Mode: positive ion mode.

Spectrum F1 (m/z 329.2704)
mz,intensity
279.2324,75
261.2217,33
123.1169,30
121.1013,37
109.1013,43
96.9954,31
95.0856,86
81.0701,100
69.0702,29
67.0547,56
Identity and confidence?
C19H37O4+; most likely C19H36O4 as [M+H]+. No structure assigned. RT = 716 s.
Assigned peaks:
- m/z 67.0547 C5H7+
- m/z 69.0702 C5H9+
- m/z 81.0701 C6H9+
- m/z 95.0856 C7H11+
- m/z 109.1013 C8H13+
- m/z 121.1013 C9H13+
- m/z 123.1169 C9H15+
- m/z 261.2217 C18H29O+
- m/z 279.2324 C18H31O2+

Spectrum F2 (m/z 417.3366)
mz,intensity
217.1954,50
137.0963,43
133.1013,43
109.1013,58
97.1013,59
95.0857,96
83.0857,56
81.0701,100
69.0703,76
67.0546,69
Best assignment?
Composition C27H45O3+; not identified further. RT = 683 s.
Assigned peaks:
- m/z 67.0546 C5H7+
- m/z 69.0703 C5H9+
- m/z 81.0701 C6H9+
- m/z 83.0857 C6H11+
- m/z 95.0857 C7H11+
- m/z 97.1013 C7H13+
- m/z 109.1013 C8H13+
- m/z 133.1013 C10H13+
- m/z 137.0963 C9H13O+
- m/z 217.1954 C16H25+

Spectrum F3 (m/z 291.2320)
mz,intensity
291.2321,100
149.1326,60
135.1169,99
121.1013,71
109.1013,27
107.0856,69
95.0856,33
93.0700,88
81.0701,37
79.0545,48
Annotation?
Composition C19H31O2+; not identified further. Likely class: Fatty Acyls. RT = 727 s.
Assigned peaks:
- m/z 79.0545 C6H7+
- m/z 81.0701 C6H9+
- m/z 93.0700 C7H9+
- m/z 95.0856 C7H11+
- m/z 107.0856 C8H11+
- m/z 109.1013 C8H13+
- m/z 121.1013 C9H13+
- m/z 135.1169 C10H15+
- m/z 149.1326 C11H17+
- m/z 291.2321 C19H31O2+ (precursor)

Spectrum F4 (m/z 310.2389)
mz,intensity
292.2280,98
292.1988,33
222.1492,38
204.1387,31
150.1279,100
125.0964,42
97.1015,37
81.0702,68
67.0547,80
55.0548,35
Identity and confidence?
Composition C18H32NO3+; not identified further. RT = 707 s.
Assigned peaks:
- m/z 55.0548 C4H7+
- m/z 67.0547 C5H7+
- m/z 81.0702 C6H9+
- m/z 97.1015 C7H13+
- m/z 125.0964 C8H13O+
- m/z 150.1279 C10H16N+
- m/z 222.1492 C13H20NO2+
- m/z 292.2280 C18H30NO2+

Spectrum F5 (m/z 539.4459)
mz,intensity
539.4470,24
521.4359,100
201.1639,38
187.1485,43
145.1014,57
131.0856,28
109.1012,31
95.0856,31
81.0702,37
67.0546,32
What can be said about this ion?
Ion formula probably C36H59O3+. RT = 709 s.
Assigned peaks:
- m/z 67.0546 C5H7+
- m/z 81.0702 C6H9+
- m/z 95.0856 C7H11+
- m/z 109.1012 C8H13+
- m/z 131.0856 C10H11+
- m/z 145.1014 C11H13+
- m/z 187.1485 C14H19+
- m/z 201.1639 C15H21+
- m/z 521.4359 C36H57O2+
- m/z 539.4470 C36H59O3+ (precursor)

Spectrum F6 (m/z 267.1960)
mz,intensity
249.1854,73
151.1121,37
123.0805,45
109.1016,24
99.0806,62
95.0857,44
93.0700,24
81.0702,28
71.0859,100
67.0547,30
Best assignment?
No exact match. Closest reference: FA 18:2;O ([M+H]+ 297.2424), shifted by -30.0470 (-C2H6). Likely C16H26O3, observed as [M+H]+. The link is tentative. RT = 691 s.
Assigned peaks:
- m/z 67.0547 C5H7+
- m/z 71.0859 C5H11+
- m/z 81.0702 C6H9+
- m/z 93.0700 C7H9+
- m/z 95.0857 C7H11+
- m/z 99.0806 C6H11O+
- m/z 109.1016 C8H13+
- m/z 123.0805 C8H11O+
- m/z 151.1121 C10H15O+
- m/z 249.1854 C16H25O2+

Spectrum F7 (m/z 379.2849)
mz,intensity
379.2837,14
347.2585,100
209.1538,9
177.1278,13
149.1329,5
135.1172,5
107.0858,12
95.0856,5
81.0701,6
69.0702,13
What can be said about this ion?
Composition C23H39O4+; not identified further. RT = 743 s.
Assigned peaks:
- m/z 69.0702 C5H9+
- m/z 81.0701 C6H9+
- m/z 95.0856 C7H11+
- m/z 107.0858 C8H11+
- m/z 135.1172 C10H15+
- m/z 149.1329 C11H17+
- m/z 177.1278 C12H17O+
- m/z 209.1538 C13H21O2+
- m/z 347.2585 C22H35O3+
- m/z 379.2837 C23H39O4+ (precursor)

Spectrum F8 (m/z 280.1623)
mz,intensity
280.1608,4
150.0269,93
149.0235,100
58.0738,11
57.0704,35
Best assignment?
No annotation. RT = 724 s

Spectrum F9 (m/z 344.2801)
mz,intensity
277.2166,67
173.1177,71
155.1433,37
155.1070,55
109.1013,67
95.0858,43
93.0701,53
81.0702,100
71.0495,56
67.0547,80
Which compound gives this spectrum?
Composition C19H38NO4+; not identified further. Likely class: Fatty Acyls. RT = 716 s.
Assigned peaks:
- m/z 67.0547 C5H7+
- m/z 71.0495 C4H7O+
- m/z 81.0702 C6H9+
- m/z 93.0701 C7H9+
- m/z 95.0858 C7H11+
- m/z 109.1013 C8H13+
- m/z 155.1070 C9H15O2+
- m/z 155.1433 C10H19O+
- m/z 173.1177 C9H17O3+
- m/z 277.2166 C18H29O2+

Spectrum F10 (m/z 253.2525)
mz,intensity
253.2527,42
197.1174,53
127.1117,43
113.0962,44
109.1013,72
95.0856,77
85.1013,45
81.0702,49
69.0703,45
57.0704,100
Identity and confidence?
Composition C17H33O+; not identified further. RT = 690 s.
Assigned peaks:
- m/z 57.0704 C4H9+
- m/z 69.0703 C5H9+
- m/z 81.0702 C6H9+
- m/z 85.1013 C6H13+
- m/z 95.0856 C7H11+
- m/z 109.1013 C8H13+
- m/z 113.0962 C7H13O+
- m/z 127.1117 C8H15O+
- m/z 253.2527 C17H33O+ (precursor)

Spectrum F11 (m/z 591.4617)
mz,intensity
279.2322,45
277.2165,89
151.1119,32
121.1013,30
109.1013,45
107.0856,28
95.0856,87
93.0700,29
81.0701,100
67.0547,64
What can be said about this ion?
Composition C36H63O6+; not identified further. RT = 678 s.
Assigned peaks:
- m/z 67.0547 C5H7+
- m/z 81.0701 C6H9+
- m/z 93.0700 C7H9+
- m/z 95.0856 C7H11+
- m/z 107.0856 C8H11+
- m/z 109.1013 C8H13+
- m/z 121.1013 C9H13+
- m/z 151.1119 C10H15O+
- m/z 277.2165 C18H29O2+
- m/z 279.2322 C18H31O2+

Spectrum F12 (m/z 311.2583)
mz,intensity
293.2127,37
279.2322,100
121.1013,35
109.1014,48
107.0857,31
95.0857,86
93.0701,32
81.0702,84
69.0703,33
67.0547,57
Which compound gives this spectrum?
Composition C19H35O3+; not identified further. Likely class: Fatty Acyls. RT = 716 s.
Assigned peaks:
- m/z 67.0547 C5H7+
- m/z 69.0703 C5H9+
- m/z 81.0702 C6H9+
- m/z 93.0701 C7H9+
- m/z 95.0857 C7H11+
- m/z 107.0857 C8H11+
- m/z 109.1014 C8H13+
- m/z 121.1013 C9H13+
- m/z 279.2322 C18H31O2+

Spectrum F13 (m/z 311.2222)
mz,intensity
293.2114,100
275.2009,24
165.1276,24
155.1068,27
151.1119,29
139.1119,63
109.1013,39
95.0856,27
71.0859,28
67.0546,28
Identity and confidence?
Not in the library, but it fragments like FA 18:3;O offset by +15.9949 = +O. So [M+H]+ of C18H30O4. The formula is firmer than the structure. RT = 687 s.
Assigned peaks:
- m/z 67.0546 C5H7+
- m/z 71.0859 C5H11+
- m/z 95.0856 C7H11+
- m/z 109.1013 C8H13+
- m/z 139.1119 C9H15O+
- m/z 151.1119 C10H15O+
- m/z 165.1276 C11H17O+
- m/z 293.2114 C18H29O3+

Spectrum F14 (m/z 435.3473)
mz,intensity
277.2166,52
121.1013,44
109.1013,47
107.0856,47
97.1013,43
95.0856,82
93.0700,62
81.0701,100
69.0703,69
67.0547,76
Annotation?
Composition C27H47O4+; not identified further. RT = 683 s.
Assigned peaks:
- m/z 67.0547 C5H7+
- m/z 69.0703 C5H9+
- m/z 81.0701 C6H9+
- m/z 93.0700 C7H9+
- m/z 95.0856 C7H11+
- m/z 97.1013 C7H13+
- m/z 107.0856 C8H11+
- m/z 109.1013 C8H13+
- m/z 121.1013 C9H13+
- m/z 277.2166 C18H29O2+

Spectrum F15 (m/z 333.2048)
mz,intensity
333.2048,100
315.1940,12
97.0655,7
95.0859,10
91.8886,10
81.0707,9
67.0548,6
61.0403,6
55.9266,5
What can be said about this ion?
Composition C18H30NaO4+; not identified further. Another ion of the same compound would help confirm this. RT = 698 s.
Assigned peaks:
- m/z 67.0548 C5H7+
- m/z 81.0707 C6H9+
- m/z 95.0859 C7H11+
- m/z 97.0655 C6H9O+
- m/z 315.1940 C18H28NaO3+
- m/z 333.2048 C18H30NaO4+ (precursor)

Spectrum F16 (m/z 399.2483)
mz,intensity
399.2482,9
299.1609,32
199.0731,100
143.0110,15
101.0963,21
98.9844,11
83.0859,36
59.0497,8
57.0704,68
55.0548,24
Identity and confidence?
Formula only (level 4): ion C20H35N2O6+; adduct uncertain. RT = 717 s.
Assigned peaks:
- m/z 55.0548 C4H7+
- m/z 57.0704 C4H9+
- m/z 59.0497 C3H7O+
- m/z 83.0859 C6H11+
- m/z 101.0963 C6H13O+
- m/z 299.1609 C14H23N2O5+
- m/z 399.2482 C20H35N2O6+ (precursor)

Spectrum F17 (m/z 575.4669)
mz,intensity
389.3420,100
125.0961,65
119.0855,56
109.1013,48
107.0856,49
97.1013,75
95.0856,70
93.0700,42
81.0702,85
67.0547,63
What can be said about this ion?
Ion formula probably C36H63O5+. Another ion of the same compound would help confirm this. RT = 709 s.
Assigned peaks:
- m/z 67.0547 C5H7+
- m/z 81.0702 C6H9+
- m/z 93.0700 C7H9+
- m/z 95.0856 C7H11+
- m/z 97.1013 C7H13+
- m/z 107.0856 C8H11+
- m/z 109.1013 C8H13+
- m/z 119.0855 C9H11+
- m/z 125.0961 C8H13O+
- m/z 389.3420 C26H45O2+

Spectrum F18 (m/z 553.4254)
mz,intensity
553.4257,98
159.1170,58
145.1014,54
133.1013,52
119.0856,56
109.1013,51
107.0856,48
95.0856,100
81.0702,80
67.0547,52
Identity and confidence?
Ion formula probably C36H57O4+. RT = 694 s.
Assigned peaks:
- m/z 67.0547 C5H7+
- m/z 81.0702 C6H9+
- m/z 95.0856 C7H11+
- m/z 107.0856 C8H11+
- m/z 109.1013 C8H13+
- m/z 119.0856 C9H11+
- m/z 133.1013 C10H13+
- m/z 145.1014 C11H13+
- m/z 159.1170 C12H15+
- m/z 553.4257 C36H57O4+ (precursor)

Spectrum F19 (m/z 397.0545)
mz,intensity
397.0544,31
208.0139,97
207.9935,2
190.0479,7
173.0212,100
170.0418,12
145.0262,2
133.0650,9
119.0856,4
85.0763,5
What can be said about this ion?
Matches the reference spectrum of Fluopyram. Formula C16H11ClF6N2O, ion [M+H]+, structure c1cccc(C(=O)NCCc2ncc(C(F)(F)F)cc2Cl)c1C(F)(F)F. A positional isomer or stereoisomer could give the same spectrum. Belongs to Benzenoids > Benzene and substituted derivatives. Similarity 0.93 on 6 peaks. RT = 681 s.
Assigned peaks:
- m/z 145.0262 C7H4F3+ (*c1ccccc1C(F)(F)F)
- m/z 170.0418 C8H6F2NO+
- m/z 173.0212 C8H4F3O+ (*C(=O)c1ccccc1C(F)(F)F)
- m/z 190.0479 C8H7F3NO+ (*NC(=O)c1ccccc1C(F)(F)F)
- m/z 208.0139 C8H6ClF3N+ (*CCc1ncc(C(F)(F)F)cc1Cl)
- m/z 397.0544 C16H12ClF6N2O+ (precursor)

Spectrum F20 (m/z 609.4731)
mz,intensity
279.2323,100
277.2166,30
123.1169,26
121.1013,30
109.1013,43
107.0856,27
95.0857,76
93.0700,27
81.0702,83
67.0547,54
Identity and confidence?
Composition C36H65O7+; not identified further. Another ion of the same compound would help confirm this. RT = 678 s.
Assigned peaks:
- m/z 67.0547 C5H7+
- m/z 81.0702 C6H9+
- m/z 93.0700 C7H9+
- m/z 95.0857 C7H11+
- m/z 107.0856 C8H11+
- m/z 109.1013 C8H13+
- m/z 121.1013 C9H13+
- m/z 123.1169 C9H15+
- m/z 277.2166 C18H29O2+
- m/z 279.2323 C18H31O2+

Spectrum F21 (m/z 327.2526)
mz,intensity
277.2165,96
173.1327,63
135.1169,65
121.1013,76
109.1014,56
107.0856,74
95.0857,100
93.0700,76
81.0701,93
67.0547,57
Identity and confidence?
C19H35O4+; most likely C19H34O4 as [M+H]+. No structure assigned. Likely class: Fatty Acyls. RT = 693 s.
Assigned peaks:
- m/z 67.0547 C5H7+
- m/z 81.0701 C6H9+
- m/z 93.0700 C7H9+
- m/z 95.0857 C7H11+
- m/z 107.0856 C8H11+
- m/z 109.1014 C8H13+
- m/z 121.1013 C9H13+
- m/z 135.1169 C10H15+
- m/z 173.1327 C13H17+
- m/z 277.2165 C18H29O2+

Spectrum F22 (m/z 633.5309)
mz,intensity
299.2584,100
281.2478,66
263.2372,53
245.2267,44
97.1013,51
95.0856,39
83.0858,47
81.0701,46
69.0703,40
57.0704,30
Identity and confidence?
Composition C36H73O8+; not identified further. Likely class: Fatty Acyls. RT = 694 s.
Assigned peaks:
- m/z 57.0704 C4H9+
- m/z 69.0703 C5H9+
- m/z 81.0701 C6H9+
- m/z 83.0858 C6H11+
- m/z 95.0856 C7H11+
- m/z 97.1013 C7H13+
- m/z 245.2267 C18H29+
- m/z 263.2372 C18H31O+
- m/z 281.2478 C18H33O2+
- m/z 299.2584 C18H35O3+

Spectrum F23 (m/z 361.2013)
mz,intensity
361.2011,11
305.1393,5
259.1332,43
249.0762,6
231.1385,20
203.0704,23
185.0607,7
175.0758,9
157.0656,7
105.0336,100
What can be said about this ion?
Composition C21H29O5+; not identified further. RT = 705 s.
Assigned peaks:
- m/z 105.0336 C7H5O+
- m/z 157.0656 C11H9O+
- m/z 175.0758 C11H11O2+
- m/z 185.0607 C12H9O2+
- m/z 203.0704 C12H11O3+
- m/z 231.1385 C15H19O2+
- m/z 249.0762 C13H13O5+
- m/z 259.1332 C16H19O3+
- m/z 305.1393 C17H21O5+
- m/z 361.2011 C21H29O5+ (precursor)

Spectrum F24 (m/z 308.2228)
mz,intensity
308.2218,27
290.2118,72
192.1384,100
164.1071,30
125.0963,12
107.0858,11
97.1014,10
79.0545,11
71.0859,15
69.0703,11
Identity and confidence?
C18H30NO3+; most likely C18H29NO3 as [M+H]+. No structure assigned. RT = 699 s.
Assigned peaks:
- m/z 69.0703 C5H9+
- m/z 71.0859 C5H11+
- m/z 79.0545 C6H7+
- m/z 97.1014 C7H13+
- m/z 107.0858 C8H11+
- m/z 125.0963 C8H13O+
- m/z 164.1071 C10H14NO+
- m/z 192.1384 C12H18NO+
- m/z 290.2118 C18H28NO2+
- m/z 308.2218 C18H30NO3+ (precursor)

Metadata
Source given for the study: 818|Bacteroides thetaiotaomicron
MS platform: Q Exactive
Sample: method: C18 reverse phase, positive mode, Q Exactive; treatment: Tomato extract; extract: C18 SPE, methanol-water (1:1); time: 0 h; medium: PSB
Title: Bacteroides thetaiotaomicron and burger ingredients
